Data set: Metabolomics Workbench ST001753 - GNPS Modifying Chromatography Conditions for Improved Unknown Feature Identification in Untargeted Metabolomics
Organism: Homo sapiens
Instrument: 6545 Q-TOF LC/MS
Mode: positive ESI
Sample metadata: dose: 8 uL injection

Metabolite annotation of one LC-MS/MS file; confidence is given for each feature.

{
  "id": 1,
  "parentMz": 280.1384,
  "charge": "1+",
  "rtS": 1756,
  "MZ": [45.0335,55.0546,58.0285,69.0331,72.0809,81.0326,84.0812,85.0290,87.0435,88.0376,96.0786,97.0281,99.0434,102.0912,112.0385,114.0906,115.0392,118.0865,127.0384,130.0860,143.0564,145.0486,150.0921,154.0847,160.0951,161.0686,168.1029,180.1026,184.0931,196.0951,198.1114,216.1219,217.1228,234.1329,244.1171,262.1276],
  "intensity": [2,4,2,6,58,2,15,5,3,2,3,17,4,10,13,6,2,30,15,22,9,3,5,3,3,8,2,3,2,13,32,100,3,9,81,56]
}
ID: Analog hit: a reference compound | CC(C)(C)C(N)C(=O)OCC(=O)C(O)C(O)C(O)CO | [M+H]+ | delta -14.0157 | -CH2. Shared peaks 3, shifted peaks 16. That gives C11H21NO7 ([M+H]+). Reads as one CH2 fewer (demethylated form or lower homolog). The scaffold is a hypothesis.
Peak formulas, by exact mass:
- 262.1276: C11H20NO6+ (H2O lost)
- 244.1171: C11H18NO5+ (2 H2O lost)
- 234.1329: C10H20NO5+ (CH2O2 lost)
- 216.1219: C10H18NO4+ (CH2O2 + H2O lost)
- 198.1114: C10H16NO3+ (CH6O4 lost)
- 150.0921: C9H12NO+
- 130.0860: C6H12NO2+
- 118.0865: C5H12NO2+
- 114.0906: C6H12NO+
- 102.0912: C5H12NO+
- 97.0281: C5H5O2+
- 85.0290: C4H5O2+
- 84.0812: C5H10N+
- 72.0809: C4H10N+
- 55.0546: C4H7+

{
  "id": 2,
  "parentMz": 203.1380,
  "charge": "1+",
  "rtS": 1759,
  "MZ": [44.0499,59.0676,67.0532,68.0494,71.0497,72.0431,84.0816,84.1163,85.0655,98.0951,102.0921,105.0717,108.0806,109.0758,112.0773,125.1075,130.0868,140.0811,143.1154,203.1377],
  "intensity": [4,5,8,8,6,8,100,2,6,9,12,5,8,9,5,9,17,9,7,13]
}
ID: Likely formula C9H18N2O3 ([M+H]+, ion C9H19N2O3+). Class: Carboxylic acids and derivatives.
Peak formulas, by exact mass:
- 203.1377: precursor
- 130.0868: C6H12NO2+ (C3H7NO lost)
- 125.1075: C7H13N2+ (C2H6O3 lost)
- 109.0758: C6H9N2+ (C3H10O3 lost)
- 108.0806: C7H10N+ (C2H9NO3 lost)
- 102.0921: C5H12NO+
- 85.0655: C5H9O+
- 84.0816: C5H10N+
- 71.0497: C4H7O+
- 68.0494: C4H6N+
- 67.0532: C5H7+
Chance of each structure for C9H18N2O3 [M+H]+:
- N2-acetyl,N6-methyllysine, CNCCCCC(NC(C)=O)C(=O)O, p=25%
- N(alpha)-acetyl-lysine methyl ester, COC(=O)C(CCCCN)NC(C)=O, p=4%
- N(6)-acetyl-N(6)-methyl-lysine, CC(=O)N(C)CCCCC(N)C(=O)O, p=4%
- something else, p=67%

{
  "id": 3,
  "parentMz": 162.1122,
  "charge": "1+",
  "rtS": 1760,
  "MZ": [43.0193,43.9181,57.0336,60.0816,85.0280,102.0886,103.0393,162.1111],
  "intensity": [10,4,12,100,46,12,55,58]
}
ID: Ion formula C7H16NO3+; adduct and structure open.
Peak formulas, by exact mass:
- 162.1111: precursor
- 103.0393: C4H7O3+ (C3H9N lost)
- 85.0280: C4H5O2+ (C3H11NO lost)
- 60.0816: C3H10N+
- 57.0336: C3H5O+

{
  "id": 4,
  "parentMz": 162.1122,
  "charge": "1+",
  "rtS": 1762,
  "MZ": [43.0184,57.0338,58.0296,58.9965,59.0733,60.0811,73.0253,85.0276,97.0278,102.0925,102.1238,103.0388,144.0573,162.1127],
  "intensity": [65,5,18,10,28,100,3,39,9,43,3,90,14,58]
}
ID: Ion formula C7H16NO3+; adduct and structure open.
Peak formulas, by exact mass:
- 162.1127: precursor
- 103.0388: C4H7O3+ (C3H9N lost)
- 85.0276: C4H5O2+ (C3H11NO lost)
- 60.0811: C3H10N+
- 58.0296: C2H4NO+
- 57.0338: C3H5O+
- 43.0184: C2H3O+

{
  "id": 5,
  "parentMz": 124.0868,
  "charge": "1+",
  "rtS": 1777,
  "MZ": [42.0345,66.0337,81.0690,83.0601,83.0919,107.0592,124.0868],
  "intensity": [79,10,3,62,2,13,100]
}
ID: Ion formula C6H10N3+; adduct and structure open.
Peak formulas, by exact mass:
- 124.0868: precursor
- 107.0592: C6H7N2+ (NH3 lost)
- 83.0601: C4H7N2+ (C2H3N lost)
- 66.0337: C4H4N+ (C2H6N2 lost)
- 42.0345: C2H4N+ (C4H6N2 lost)
